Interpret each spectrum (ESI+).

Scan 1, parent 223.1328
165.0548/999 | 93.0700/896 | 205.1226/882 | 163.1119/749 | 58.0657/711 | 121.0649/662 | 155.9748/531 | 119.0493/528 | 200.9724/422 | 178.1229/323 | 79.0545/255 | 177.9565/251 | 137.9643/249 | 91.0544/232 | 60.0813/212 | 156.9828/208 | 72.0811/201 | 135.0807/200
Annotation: C13H19O3+; most likely C13H18O3 as [M+H]+. No structure assigned. (p = 0.91). Retention time: 3.3 min.
Annotated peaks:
  79.0545 = C6H7+
  91.0544 = C7H7+
  93.0700 = C7H9+
  119.0493 = C8H7O+
  121.0649 = C8H9O+
  135.0807 = C9H11O+ (loss of C4H8O2)
  163.1119 = C11H15O+ (loss of C2H4O2)
  165.0548 = C9H9O3+ (loss of C4H10)
  205.1226 = C13H17O2+ (loss of H2O)

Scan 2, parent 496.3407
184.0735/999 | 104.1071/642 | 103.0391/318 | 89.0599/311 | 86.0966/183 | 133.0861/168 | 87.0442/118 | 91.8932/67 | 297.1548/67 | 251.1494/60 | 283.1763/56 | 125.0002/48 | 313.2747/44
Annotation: [M+H]+ of LPC 16:0, C24H50NO7P (rule-based lipid annotation). Retention time: 6.1 min.
Annotated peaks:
  86.0966 = C5H12N+
  87.0442 = C4H7O2+
  103.0391 = C4H7O3+
  104.1071 = C5H14NO+
  125.0002 = C2H6O4P+
  184.0735 = C5H15NO4P+
  313.2747 = C19H37O3+

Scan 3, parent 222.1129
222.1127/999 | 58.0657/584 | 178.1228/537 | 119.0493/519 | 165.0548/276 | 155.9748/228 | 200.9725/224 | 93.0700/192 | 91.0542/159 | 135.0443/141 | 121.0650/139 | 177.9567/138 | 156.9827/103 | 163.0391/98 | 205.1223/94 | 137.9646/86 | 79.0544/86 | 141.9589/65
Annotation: Ion formula C12H16NO3+; adduct and structure open. (p = 1.00). Retention time: 3.3 min.
Annotated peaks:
  58.0657 = C3H8N+
  79.0544 = C6H7+
  91.0542 = C7H7+
  93.0700 = C7H9+
  119.0493 = C8H7O+
  121.0650 = C8H9O+
  135.0443 = C8H7O2+ (loss of C4H9NO)
  163.0391 = C9H7O3+ (loss of C3H9N)
  165.0548 = C9H9O3+ (loss of C3H7N)
  178.1228 = C11H16NO+ (loss of CO2)
  222.1127 = C12H16NO3+ (precursor)

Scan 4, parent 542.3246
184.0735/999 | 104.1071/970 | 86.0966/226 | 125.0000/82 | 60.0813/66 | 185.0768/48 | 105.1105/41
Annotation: Lipid: LPC 20:5 (C28H48NO7P, [M+H]+). Retention time: 4.7 min.
Annotated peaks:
  60.0813 = C3H10N+
  86.0966 = C5H12N+
  104.1071 = C5H14NO+
  125.0000 = C2H6O4P+
  184.0735 = C5H15NO4P+

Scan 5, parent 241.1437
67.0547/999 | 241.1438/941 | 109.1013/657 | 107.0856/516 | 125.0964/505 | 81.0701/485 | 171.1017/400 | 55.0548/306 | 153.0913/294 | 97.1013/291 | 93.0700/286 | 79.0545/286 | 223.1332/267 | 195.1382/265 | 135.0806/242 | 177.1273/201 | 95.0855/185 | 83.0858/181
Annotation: C13H21O4+; most likely C13H20O4 as [M+H]+. No structure assigned. (p = 0.82). Retention time: 3.7 min.
Annotated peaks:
  55.0548 = C4H7+
  67.0547 = C5H7+
  79.0545 = C6H7+
  81.0701 = C6H9+
  83.0858 = C6H11+
  93.0700 = C7H9+
  95.0855 = C7H11+
  97.1013 = C7H13+
  107.0856 = C8H11+
  109.1013 = C8H13+
  125.0964 = C8H13O+
  135.0806 = C9H11O+
  153.0913 = C9H13O2+ (loss of C4H8O2)
  171.1017 = C9H15O3+ (loss of C4H6O)
  177.1273 = C12H17O+ (loss of CH2O2 + H2O)
  195.1382 = C12H19O2+ (loss of CH2O2)
  223.1332 = C13H19O3+ (loss of H2O)
  241.1438 = C13H21O4+ (precursor)

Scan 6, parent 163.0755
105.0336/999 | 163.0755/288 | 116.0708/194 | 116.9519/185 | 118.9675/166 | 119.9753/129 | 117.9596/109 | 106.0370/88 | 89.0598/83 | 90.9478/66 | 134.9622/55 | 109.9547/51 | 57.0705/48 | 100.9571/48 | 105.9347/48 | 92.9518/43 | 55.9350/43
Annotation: Ion formula C10H11O2+; adduct and structure open. Possibly formed in the source. (p = 0.97). Retention time: 3.3 min.
Annotated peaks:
  105.0336 = C7H5O+ (loss of C3H6O)
  163.0755 = C10H11O2+ (precursor)

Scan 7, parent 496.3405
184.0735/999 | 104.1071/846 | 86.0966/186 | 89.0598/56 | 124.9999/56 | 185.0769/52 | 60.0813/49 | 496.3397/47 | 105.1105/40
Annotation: lysophosphatidylcholine; LPC 16:0; C24H50NO7P; [M+H]+. Branching and the place of the chain on the backbone are not determined. Retention time: 5.4 min.
Annotated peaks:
  60.0813 = C3H10N+
  86.0966 = C5H12N+
  104.1071 = C5H14NO+
  124.9999 = C2H6O4P+
  184.0735 = C5H15NO4P+
  496.3397 = C24H51NO7P+ (precursor)

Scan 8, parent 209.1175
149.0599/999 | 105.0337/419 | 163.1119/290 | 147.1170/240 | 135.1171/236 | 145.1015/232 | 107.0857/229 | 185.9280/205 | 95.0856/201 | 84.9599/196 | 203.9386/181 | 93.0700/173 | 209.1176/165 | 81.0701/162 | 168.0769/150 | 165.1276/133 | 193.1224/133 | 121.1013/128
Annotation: Ion formula C12H17O3+; adduct and structure open. (p = 0.99). Retention time: 3.4 min.
Annotated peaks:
  81.0701 = C6H9+
  93.0700 = C7H9+
  95.0856 = C7H11+
  105.0337 = C7H5O+
  107.0857 = C8H11+
  121.1013 = C9H13+ (loss of C3H4O3)
  135.1171 = C10H15+ (loss of C2H2O3)
  145.1015 = C11H13+ (loss of CH2O2 + H2O)
  147.1170 = C11H15+ (loss of CH2O3)
  149.0599 = C9H9O2+ (loss of C3H8O)
  163.1119 = C11H15O+ (loss of CH2O2)
  165.1276 = C11H17O+ (loss of CO2)
  209.1176 = C12H17O3+ (precursor)

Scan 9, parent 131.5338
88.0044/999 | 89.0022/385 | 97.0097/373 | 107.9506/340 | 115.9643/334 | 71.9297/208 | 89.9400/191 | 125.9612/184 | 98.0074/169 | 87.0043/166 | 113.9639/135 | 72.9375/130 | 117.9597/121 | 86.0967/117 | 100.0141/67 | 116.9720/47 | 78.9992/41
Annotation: Not annotated. Retention time: 4.4 min.

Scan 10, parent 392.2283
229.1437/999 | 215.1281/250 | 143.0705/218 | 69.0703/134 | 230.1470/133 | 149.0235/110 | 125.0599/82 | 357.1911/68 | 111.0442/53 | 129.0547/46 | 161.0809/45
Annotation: C18H34NO8+; most likely C18H30O8 as [M+NH4]+. No structure assigned. Class: Carboxylic acids and derivatives. (p = 0.98). Retention time: 3.8 min.
Candidates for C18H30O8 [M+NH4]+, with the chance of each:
  CC(C)(COC(=O)CCCCCC(=O)O)COC(=O)CCCCC(=O)O (in silico) 17%
  CC(CCOC(=O)CCCCC(=O)O)CCOC(=O)CCCCC(=O)O 3%
  something else 80%
Annotated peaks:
  69.0703 = C5H9+
  111.0442 = C6H7O2+
  125.0599 = C7H9O2+
  129.0547 = C6H9O3+
  143.0705 = C7H11O3+
  149.0235 = C8H5O3+
  161.0809 = C7H13O4+
  215.1281 = C11H19O4+
  229.1437 = C12H21O4+
  357.1911 = C18H29O7+ (loss of H2O + NH3)

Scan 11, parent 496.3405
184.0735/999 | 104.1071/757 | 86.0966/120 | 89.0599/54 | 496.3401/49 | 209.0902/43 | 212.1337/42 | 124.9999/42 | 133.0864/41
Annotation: lysophosphatidylcholine; LPC 16:0; C24H50NO7P; [M+H]+. Retention time: 5.9 min.
Annotated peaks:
  86.0966 = C5H12N+
  104.1071 = C5H14NO+
  124.9999 = C2H6O4P+
  184.0735 = C5H15NO4P+
  496.3401 = C24H51NO7P+ (precursor)

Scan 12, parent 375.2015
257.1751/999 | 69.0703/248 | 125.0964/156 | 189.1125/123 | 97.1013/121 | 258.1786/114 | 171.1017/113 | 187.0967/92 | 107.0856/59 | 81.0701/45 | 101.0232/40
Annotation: C18H31O8+; most likely C18H30O8 as [M+H]+. No structure assigned. (p = 0.95). Retention time: 4.0 min.
Candidates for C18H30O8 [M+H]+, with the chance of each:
  CC(C)(COC(=O)CCCCCCCC(=O)O)COC(=O)CCC(=O)O (in silico) 17%
  something else 83%
Annotated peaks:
  69.0703 = C5H9+
  81.0701 = C6H9+
  97.1013 = C7H13+
  101.0232 = C4H5O3+
  107.0856 = C8H11+
  125.0964 = C8H13O+
  171.1017 = C9H15O3+
  187.0967 = C9H15O4+
  189.1125 = C9H17O4+
  257.1751 = C14H25O4+

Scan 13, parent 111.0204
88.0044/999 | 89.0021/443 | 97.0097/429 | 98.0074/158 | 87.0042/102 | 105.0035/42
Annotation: Unassigned. Retention time: 4.0 min.

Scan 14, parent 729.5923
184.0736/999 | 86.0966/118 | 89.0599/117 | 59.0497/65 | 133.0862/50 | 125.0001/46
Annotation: Level 3: SM 36:2;O2 | C41H81N2O6P | [M+H]+. Retention time: 6.1 min.
Annotated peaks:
  59.0497 = C3H7O+
  86.0966 = C5H12N+
  125.0001 = C2H6O4P+
  184.0736 = C5H15NO4P+

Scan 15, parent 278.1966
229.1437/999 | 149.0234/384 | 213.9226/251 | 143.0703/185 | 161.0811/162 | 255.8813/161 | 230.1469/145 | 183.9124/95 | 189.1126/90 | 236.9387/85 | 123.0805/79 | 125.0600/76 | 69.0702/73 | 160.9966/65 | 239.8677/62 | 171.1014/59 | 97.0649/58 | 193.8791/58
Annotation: C13H28NO5+; most likely C13H24O5 as [M+NH4]+. No structure assigned. (p = 0.93). Retention time: 3.2 min.
Annotated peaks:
  69.0702 = C5H9+
  97.0649 = C6H9O+
  123.0805 = C8H11O+
  125.0600 = C7H9O2+
  143.0703 = C7H11O3+
  161.0811 = C7H13O4+
  189.1126 = C9H17O4+ (loss of C4H11NO)
  229.1437 = C12H21O4+ (loss of CH7NO)

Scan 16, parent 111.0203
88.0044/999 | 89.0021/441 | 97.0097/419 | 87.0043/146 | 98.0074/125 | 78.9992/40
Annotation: Unknown. Retention time: 5.6 min.

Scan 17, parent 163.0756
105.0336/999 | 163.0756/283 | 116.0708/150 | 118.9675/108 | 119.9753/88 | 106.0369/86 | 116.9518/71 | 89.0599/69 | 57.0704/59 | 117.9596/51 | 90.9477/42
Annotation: Ion formula C10H11O2+; adduct and structure open. (p = 0.97). Retention time: 3.0 min.
Candidates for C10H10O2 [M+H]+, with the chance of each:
  Benzoylacetone, CC(=O)CC(=O)c1ccccc1 17%
  Allyl benzoate, C=CCOC(=O)c1ccccc1 17%
  something else 66%
Annotated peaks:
  105.0336 = C7H5O+ (loss of C3H6O)
  163.0756 = C10H11O2+ (precursor)

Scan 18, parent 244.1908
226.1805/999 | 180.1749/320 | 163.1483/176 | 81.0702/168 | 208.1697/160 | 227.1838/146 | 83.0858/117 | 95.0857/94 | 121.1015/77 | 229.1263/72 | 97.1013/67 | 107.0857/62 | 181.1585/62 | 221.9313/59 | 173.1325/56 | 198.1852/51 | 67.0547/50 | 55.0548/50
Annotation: C13H26NO3+; most likely C13H25NO3 as [M+H]+. No structure assigned. Class: Fatty Acyls. (p = 0.97). Retention time: 3.7 min.
Candidates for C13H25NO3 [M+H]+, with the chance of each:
  13-amino-13-oxotridecanoic acid, NC(=O)CCCCCCCCCCCC(=O)O (in silico) 21%
  something else 79%
Annotated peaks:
  55.0548 = C4H7+
  67.0547 = C5H7+
  81.0702 = C6H9+
  83.0858 = C6H11+
  95.0857 = C7H11+
  97.1013 = C7H13+
  107.0857 = C8H11+
  121.1015 = C9H13+
  163.1483 = C12H19+ (loss of CH7NO3)
  173.1325 = C13H17+ (loss of H9NO3)
  180.1749 = C12H22N+ (loss of CH2O2 + H2O)
  181.1585 = C12H21O+ (loss of CH5NO2)
  198.1852 = C12H24NO+ (loss of CH2O2)
  208.1697 = C13H22NO+ (loss of 2 H2O)
  226.1805 = C13H24NO2+ (loss of H2O)

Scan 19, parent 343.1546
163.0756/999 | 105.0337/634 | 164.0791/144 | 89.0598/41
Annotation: Ion formula C20H23O5+; adduct and structure open. Class: Benzene and substituted derivatives. (p = 1.00). Retention time: 3.0 min.
Annotated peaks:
  105.0337 = C7H5O+
  163.0756 = C10H11O2+

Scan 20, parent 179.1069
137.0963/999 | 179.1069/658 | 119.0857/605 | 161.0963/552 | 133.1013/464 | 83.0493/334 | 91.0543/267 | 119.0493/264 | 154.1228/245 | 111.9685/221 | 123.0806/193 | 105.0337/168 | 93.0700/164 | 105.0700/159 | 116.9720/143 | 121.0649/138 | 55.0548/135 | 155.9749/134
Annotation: Ion formula C11H15O2+; adduct and structure open. (p = 1.00). Retention time: 3.1 min.
Annotated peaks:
  55.0548 = C4H7+
  83.0493 = C5H7O+ (loss of C6H8O)
  91.0543 = C7H7+ (loss of C4H8O2)
  93.0700 = C7H9+ (loss of C4H6O2)
  105.0337 = C7H5O+ (loss of C4H10O)
  105.0700 = C8H9+ (loss of C3H6O2)
  119.0493 = C8H7O+ (loss of C3H8O)
  119.0857 = C9H11+ (loss of C2H4O2)
  121.0649 = C8H9O+ (loss of C3H6O)
  123.0806 = C8H11O+ (loss of C3H4O)
  133.1013 = C10H13+ (loss of CH2O2)
  137.0963 = C9H13O+ (loss of C2H2O)
  161.0963 = C11H13O+ (loss of H2O)
  179.1069 = C11H15O2+ (precursor)

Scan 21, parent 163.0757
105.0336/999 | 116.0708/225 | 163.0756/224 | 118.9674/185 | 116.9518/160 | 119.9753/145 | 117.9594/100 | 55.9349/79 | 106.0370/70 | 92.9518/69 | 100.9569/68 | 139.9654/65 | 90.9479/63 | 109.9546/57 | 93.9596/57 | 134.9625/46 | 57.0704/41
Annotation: Ion formula C10H11O2+; adduct and structure open. (p = 0.97). Retention time: 4.2 min.
Candidates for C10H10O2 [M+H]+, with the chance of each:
  Benzoylacetone, CC(=O)CC(=O)c1ccccc1 34%
  Allyl benzoate, C=CCOC(=O)c1ccccc1 18%
  something else 48%
Annotated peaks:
  105.0336 = C7H5O+ (loss of C3H6O)
  163.0756 = C10H11O2+ (precursor)

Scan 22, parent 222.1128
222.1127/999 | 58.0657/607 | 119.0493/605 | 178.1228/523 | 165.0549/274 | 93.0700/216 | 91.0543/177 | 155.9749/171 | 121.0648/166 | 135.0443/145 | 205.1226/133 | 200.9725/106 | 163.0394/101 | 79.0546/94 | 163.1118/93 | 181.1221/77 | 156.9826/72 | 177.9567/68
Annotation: Ion formula C12H16NO3+; adduct and structure open. (p = 1.00). Retention time: 3.0 min.
Annotated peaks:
  58.0657 = C3H8N+
  79.0546 = C6H7+
  91.0543 = C7H7+
  93.0700 = C7H9+
  119.0493 = C8H7O+
  121.0648 = C8H9O+
  135.0443 = C8H7O2+ (loss of C4H9NO)
  163.0394 = C9H7O3+ (loss of C3H9N)
  163.1118 = C11H15O+ (loss of CHNO2)
  165.0549 = C9H9O3+ (loss of C3H7N)
  178.1228 = C11H16NO+ (loss of CO2)
  222.1127 = C12H16NO3+ (precursor)

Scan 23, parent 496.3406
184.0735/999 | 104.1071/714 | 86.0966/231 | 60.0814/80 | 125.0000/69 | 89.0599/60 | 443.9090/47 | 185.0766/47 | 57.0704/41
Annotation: [M+H]+ of LPC 16:0, C24H50NO7P (rule-based lipid annotation). Retention time: 5.7 min.
Annotated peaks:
  57.0704 = C4H9+
  60.0814 = C3H10N+
  86.0966 = C5H12N+
  104.1071 = C5H14NO+
  125.0000 = C2H6O4P+
  184.0735 = C5H15NO4P+

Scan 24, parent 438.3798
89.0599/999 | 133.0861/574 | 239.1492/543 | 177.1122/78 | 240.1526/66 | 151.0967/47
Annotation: C23H52NO6+; most likely C23H48O6 as [M+NH4]+. No structure assigned. Class: Organooxygen compounds. (p = 0.90). Retention time: 6.1 min.
Candidates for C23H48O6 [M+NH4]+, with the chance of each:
  2-[2-[2-[2-(2-tridecoxyethoxy)ethoxy]ethoxy]ethoxy]ethanol, CCCCCCCCCCCCCOCCOCCOCCOCCOCCO 13%
  CCCCCCCCCCCC(C)OCCOCCOCCOCCOCCO (in silico) 8%
  CCCCCCCC(CCCCC)OCCOCCOCCOCCOCCO 3%
  something else 76%
Annotated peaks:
  151.0967 = C6H15O4+
  239.1492 = C10H23O6+

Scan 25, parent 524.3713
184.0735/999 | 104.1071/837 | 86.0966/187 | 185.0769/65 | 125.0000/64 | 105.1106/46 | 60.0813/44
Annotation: Level 3: LPC 18:0 | C26H54NO7P | [M+H]+. Retention time: 5.8 min.
Annotated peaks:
  60.0813 = C3H10N+
  86.0966 = C5H12N+
  104.1071 = C5H14NO+
  125.0000 = C2H6O4P+
  184.0735 = C5H15NO4P+

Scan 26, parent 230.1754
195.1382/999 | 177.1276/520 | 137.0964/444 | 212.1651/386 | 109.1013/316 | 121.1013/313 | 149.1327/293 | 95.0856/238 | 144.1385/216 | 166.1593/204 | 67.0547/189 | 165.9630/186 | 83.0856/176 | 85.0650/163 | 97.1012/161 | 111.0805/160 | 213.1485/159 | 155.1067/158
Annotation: Ion formula C12H24NO3+; adduct and structure open. (p = 1.00). Retention time: 3.4 min.
Annotated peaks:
  67.0547 = C5H7+
  83.0856 = C6H11+
  85.0650 = C5H9O+
  95.0856 = C7H11+
  97.1012 = C7H13+
  109.1013 = C8H13+
  111.0805 = C7H11O+
  121.1013 = C9H13+
  137.0964 = C9H13O+ (loss of C3H11NO2)
  144.1385 = C8H18NO+ (loss of C4H6O2)
  149.1327 = C11H17+ (loss of CH7NO3)
  155.1067 = C9H15O2+ (loss of C3H9NO)
  166.1593 = C11H20N+ (loss of CH2O2 + H2O)
  177.1276 = C12H17O+ (loss of 2 H2O + NH3)
  195.1382 = C12H19O2+ (loss of H2O + NH3)
  212.1651 = C12H22NO2+ (loss of H2O)
  213.1485 = C12H21O3+ (loss of NH3)

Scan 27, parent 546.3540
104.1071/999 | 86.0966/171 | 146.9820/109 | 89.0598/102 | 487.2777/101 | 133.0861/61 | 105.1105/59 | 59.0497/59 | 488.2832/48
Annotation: LPC 18:0, C26H54NO7P, [M+Na]+ (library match). Compound class: lysophosphatidylcholine. Retention time: 5.7 min.
Annotated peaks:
  86.0966 = C5H12N+
  104.1071 = C5H14NO+
  146.9820 = C2H5NaO4P+

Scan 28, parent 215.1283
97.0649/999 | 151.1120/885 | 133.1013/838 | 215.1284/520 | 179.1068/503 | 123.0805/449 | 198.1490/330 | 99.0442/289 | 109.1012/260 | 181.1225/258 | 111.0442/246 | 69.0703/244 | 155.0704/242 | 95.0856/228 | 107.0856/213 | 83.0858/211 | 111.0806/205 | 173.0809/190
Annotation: C11H19O4+; most likely C11H18O4 as [M+H]+. No structure assigned. (p = 0.94). Retention time: 3.0 min.
Annotated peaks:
  69.0703 = C5H9+
  83.0858 = C6H11+
  95.0856 = C7H11+
  97.0649 = C6H9O+
  99.0442 = C5H7O2+
  107.0856 = C8H11+
  109.1012 = C8H13+
  111.0442 = C6H7O2+
  111.0806 = C7H11O+
  123.0805 = C8H11O+ (loss of C3H8O3)
  133.1013 = C10H13+ (loss of CH6O4)
  151.1120 = C10H15O+ (loss of CH2O2 + H2O)
  155.0704 = C8H11O3+ (loss of C3H8O)
  173.0809 = C8H13O4+ (loss of C3H6)
  179.1068 = C11H15O2+ (loss of 2 H2O)
  215.1284 = C11H19O4+ (precursor)

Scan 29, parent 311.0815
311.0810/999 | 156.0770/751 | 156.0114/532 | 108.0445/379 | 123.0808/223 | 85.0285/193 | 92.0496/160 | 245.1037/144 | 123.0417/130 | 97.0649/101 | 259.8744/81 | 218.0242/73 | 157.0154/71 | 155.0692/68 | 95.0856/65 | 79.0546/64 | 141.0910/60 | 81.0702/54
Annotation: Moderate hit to Sulfadimethoxine, COc1cc(NS(=O)(=O)c2ccc(N)cc2)nc(OC)n1; C12H14N4O4S as [M+H]+. The formula is firmer than the structure. Alternative with the same formula: Sulfadoxine (COc1ncnc(NS(=O)(=O)c2ccc(N)cc2)c1OC). Retention time: 3.4 min.
Annotated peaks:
  92.0496 = C6H6N+
  108.0445 = C6H6NO+
  156.0114 = C6H6NO2S+
  156.0770 = C6H10N3O2+
  218.0242 = C6H8N3O4S+ (loss of C6H7N)
  245.1037 = C12H13N4O2+ (loss of H2O2S)
  311.0810 = C12H15N4O4S+ (precursor)

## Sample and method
Sample origin: Mus musculus
Acquired on: Q Exactive
Sample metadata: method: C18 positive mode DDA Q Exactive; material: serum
Data set: Maternal Infant Mouse Antibiotics
